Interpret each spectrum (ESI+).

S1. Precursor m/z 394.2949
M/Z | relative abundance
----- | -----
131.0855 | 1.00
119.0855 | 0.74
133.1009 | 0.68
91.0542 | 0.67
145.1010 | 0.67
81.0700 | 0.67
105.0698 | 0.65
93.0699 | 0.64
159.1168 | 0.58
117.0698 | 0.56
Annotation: Fragment formulas: 131.0855 C10H11+, 119.0855 C9H11+. The ion is C23H40NO4+. Confidence 1.00. Retention 341 s.

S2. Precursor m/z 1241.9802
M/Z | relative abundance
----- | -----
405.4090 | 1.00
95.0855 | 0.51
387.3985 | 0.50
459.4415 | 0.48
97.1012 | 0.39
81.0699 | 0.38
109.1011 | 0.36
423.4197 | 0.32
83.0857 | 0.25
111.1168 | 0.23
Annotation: C68H137O18+; most likely C34H68O9 as [2M+H]+. No structure assigned. Another ion of the same compound would help confirm this. Confidence 0.90. Retention 341 s.

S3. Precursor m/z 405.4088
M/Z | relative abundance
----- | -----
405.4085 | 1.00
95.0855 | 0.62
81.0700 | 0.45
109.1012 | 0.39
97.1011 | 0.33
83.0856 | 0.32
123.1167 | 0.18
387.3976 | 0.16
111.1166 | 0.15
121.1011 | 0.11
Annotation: Fragment formulas: 109.1012 C8H13+, 97.1011 C7H13+, 95.0855 C7H11+, 81.0700 C6H9+. The ion is C28H53O+. Confidence 0.95. Co-elutes with S2, which gives this ion as a fragment: possibly formed in the source. Retention 341 s.

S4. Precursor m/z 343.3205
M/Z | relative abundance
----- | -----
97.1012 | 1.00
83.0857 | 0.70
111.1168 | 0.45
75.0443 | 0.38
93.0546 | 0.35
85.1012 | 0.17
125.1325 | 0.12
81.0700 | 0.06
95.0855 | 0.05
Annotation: Main product ions: 111.1168 C8H15+, 97.1012 C7H13+, 93.0546 C3H9O3+, 85.1012 C6H13+, 83.0857 C6H11+, 75.0443 C3H7O2+. Lipid MG O-18:1 (C21H42O3, [M+H]+); chains and positions are not fixed. Confidence 0.99. Retention 343 s.

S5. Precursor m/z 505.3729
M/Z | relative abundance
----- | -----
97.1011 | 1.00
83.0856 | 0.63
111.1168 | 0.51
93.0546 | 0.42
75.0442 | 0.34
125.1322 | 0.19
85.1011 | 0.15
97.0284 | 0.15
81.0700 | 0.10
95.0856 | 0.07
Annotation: The ion is C27H53O8+. Another ion of the same compound would help confirm this. Confidence 0.91. Retention 345 s.

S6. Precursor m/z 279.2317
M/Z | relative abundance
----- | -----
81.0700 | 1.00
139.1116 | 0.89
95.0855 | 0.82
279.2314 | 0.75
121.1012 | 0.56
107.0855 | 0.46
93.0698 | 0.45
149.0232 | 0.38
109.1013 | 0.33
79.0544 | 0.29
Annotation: Main product ions: 139.1116 C9H15O+, 121.1012 C9H13+, 107.0855 C8H11+, 95.0855 C7H11+, 93.0698 C7H9+, 81.0700 C6H9+. The ion is C18H31O2+. Class: Fatty Acyls. Confidence 1.00. Retention 346 s.

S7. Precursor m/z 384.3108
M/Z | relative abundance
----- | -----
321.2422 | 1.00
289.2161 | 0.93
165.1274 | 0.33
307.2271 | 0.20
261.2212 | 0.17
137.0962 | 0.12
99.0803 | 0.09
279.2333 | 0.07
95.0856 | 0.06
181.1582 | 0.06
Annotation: Fragments: 321.2422 C20H33O3+, 289.2161 C19H29O2+. C22H42NO4+; most likely C22H38O4 as [M+NH4]+. No structure assigned. Confidence 0.95. Retention 349 s.

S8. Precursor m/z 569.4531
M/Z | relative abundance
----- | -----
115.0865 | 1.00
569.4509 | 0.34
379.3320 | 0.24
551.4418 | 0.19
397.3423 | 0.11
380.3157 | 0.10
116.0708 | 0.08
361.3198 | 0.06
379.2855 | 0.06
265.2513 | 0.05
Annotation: Main product ions: 551.4418 C32H59N2O5+, 379.3320 C23H43N2O2+, 115.0865 C5H11N2O+. C32H61N2O6+; most likely C32H60N2O6 as [M+H]+. No structure assigned. Confidence 0.94. Retention 350 s.

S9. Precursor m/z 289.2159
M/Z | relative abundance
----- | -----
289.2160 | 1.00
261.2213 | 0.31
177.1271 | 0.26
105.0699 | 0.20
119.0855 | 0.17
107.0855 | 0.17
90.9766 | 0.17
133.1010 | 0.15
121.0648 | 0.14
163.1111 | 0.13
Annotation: Assigned ions: 261.2213 C18H29O+, 177.1271 C12H17O+, 119.0855 C9H11+, 105.0699 C8H9+. The ion is C19H29O2+. Confidence 1.00. Possibly an in-source product of S7. Retention 351 s.

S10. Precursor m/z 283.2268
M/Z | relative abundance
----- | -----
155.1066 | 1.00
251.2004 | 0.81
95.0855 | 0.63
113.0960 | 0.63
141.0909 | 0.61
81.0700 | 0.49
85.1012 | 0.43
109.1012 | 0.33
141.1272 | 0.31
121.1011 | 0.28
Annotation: Main product ions: 251.2004 C16H27O2+, 155.1066 C9H15O2+, 113.0960 C7H13O+, 95.0855 C7H11+. The ion is C17H31O3+. Confidence 1.00. Retention 351 s.

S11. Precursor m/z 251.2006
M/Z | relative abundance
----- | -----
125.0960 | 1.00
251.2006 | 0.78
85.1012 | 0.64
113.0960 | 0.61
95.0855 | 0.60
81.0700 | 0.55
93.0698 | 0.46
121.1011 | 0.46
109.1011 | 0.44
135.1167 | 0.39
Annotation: Fragments: 125.0960 C8H13O+, 113.0960 C7H13O+, 95.0855 C7H11+, 85.1012 C6H13+. The ion is C16H27O2+. Confidence 1.00. Co-elutes with S10, which gives this ion as a fragment: possibly formed in the source. Retention 354 s.

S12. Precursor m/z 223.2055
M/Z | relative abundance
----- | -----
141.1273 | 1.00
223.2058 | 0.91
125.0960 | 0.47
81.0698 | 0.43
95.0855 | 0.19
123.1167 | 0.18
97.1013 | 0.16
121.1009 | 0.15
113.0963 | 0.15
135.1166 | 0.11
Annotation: Peaks explained: 141.1273 C9H17O+, 125.0960 C8H13O+, 81.0698 C6H9+. C15H27O+; most likely C15H26O as [M+H]+. No structure assigned. Confidence 0.92. Retention 354 s.

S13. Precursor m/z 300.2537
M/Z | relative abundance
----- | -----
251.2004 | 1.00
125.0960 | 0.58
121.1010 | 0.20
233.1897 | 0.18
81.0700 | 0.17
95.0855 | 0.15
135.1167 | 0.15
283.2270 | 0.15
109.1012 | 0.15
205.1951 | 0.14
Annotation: The ion is C17H34NO3+. Confidence 1.00. Retention 355 s.

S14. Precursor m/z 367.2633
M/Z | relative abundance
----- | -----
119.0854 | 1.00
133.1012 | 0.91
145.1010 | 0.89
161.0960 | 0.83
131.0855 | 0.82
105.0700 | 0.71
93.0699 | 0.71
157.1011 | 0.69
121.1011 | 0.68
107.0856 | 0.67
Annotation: Fragments: 133.1012 C10H13+, 119.0854 C9H11+. The ion is C25H35O2+. Class: Prenol lipids. Confidence 0.99. Retention 355 s.
Possible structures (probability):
19% CC(C=O)=CC=CC=C(C)C=CC=C(C)C=CC1C(C)=CC(O)CC1(C)C as [M+H]+
8% CC(C=O)=CC=CC=C(C)C=CC=C(C)C=CC1(O)C(C)(C)CCCC1(C)O as [M+H-H2O]+
73% none of these

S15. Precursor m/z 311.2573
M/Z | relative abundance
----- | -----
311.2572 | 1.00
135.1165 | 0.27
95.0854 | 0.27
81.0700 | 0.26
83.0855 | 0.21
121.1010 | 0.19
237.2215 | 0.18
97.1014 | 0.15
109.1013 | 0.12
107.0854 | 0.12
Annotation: Fragment formulas: 135.1165 C10H15+, 95.0854 C7H11+, 83.0855 C6H11+, 81.0700 C6H9+. The ion is C19H35O3+. Class: Glycerolipids. Confidence 1.00. Retention 356 s.

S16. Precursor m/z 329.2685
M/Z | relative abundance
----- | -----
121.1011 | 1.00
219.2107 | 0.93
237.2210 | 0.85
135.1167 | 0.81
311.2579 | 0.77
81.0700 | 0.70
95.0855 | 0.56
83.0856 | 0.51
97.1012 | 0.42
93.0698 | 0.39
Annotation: Peaks explained: 237.2210 C16H29O+, 219.2107 C16H27+, 135.1167 C10H15+, 121.1011 C9H13+. C19H37O4+; most likely C19H36O4 as [M+H]+. No structure assigned. Confidence 0.99. Retention 358 s.

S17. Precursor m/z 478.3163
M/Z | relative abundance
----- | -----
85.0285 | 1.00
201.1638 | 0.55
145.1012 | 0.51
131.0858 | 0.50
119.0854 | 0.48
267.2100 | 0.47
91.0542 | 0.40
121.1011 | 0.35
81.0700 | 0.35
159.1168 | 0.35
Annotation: Assigned ions: 201.1638 C15H21+, 145.1012 C11H13+, 85.0285 C4H5O2+. C27H44NO6+; most likely C27H40O6 as [M+NH4]+. No structure assigned. Class: Glycerolipids. Confidence 0.99. Retention 363 s.

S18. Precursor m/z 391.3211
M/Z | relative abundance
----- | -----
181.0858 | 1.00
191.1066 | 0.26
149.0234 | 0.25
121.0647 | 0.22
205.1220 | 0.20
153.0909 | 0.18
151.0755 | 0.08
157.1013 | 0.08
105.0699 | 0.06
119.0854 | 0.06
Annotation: Best ion formula, uncertain: C25H43O3+. Confidence 0.59. Retention 364 s.

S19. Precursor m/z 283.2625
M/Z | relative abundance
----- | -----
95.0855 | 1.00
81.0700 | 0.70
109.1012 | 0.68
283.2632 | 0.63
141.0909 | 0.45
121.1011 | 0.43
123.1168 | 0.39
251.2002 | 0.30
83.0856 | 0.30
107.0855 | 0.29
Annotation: Fragment formulas: 109.1012 C8H13+, 95.0855 C7H11+, 81.0700 C6H9+. Tentative: FA 18:1 (C18H34O2, [M+H]+). Double-bond position and branching are not determined. Class: fatty acid. Retention 370 s.

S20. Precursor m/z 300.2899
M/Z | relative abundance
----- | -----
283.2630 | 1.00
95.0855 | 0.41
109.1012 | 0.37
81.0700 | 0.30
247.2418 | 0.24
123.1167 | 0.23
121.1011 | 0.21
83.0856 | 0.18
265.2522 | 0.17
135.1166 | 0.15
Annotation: Assigned ions: 283.2630 C18H35O2+, 109.1012 C8H13+, 95.0855 C7H11+. The ion is C18H38NO2+. Confidence 1.00. Retention 371 s.

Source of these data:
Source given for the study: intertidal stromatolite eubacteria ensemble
Mass spectrometer: Q Exactive
Preparation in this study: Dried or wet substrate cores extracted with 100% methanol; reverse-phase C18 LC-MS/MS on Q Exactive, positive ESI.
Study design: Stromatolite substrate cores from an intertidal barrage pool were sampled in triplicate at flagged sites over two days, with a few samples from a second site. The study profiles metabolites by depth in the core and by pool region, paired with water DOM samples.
Core depth: top
Method: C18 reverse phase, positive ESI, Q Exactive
Material: stromatolite substrate core
Extract: methanol (100%)
Project: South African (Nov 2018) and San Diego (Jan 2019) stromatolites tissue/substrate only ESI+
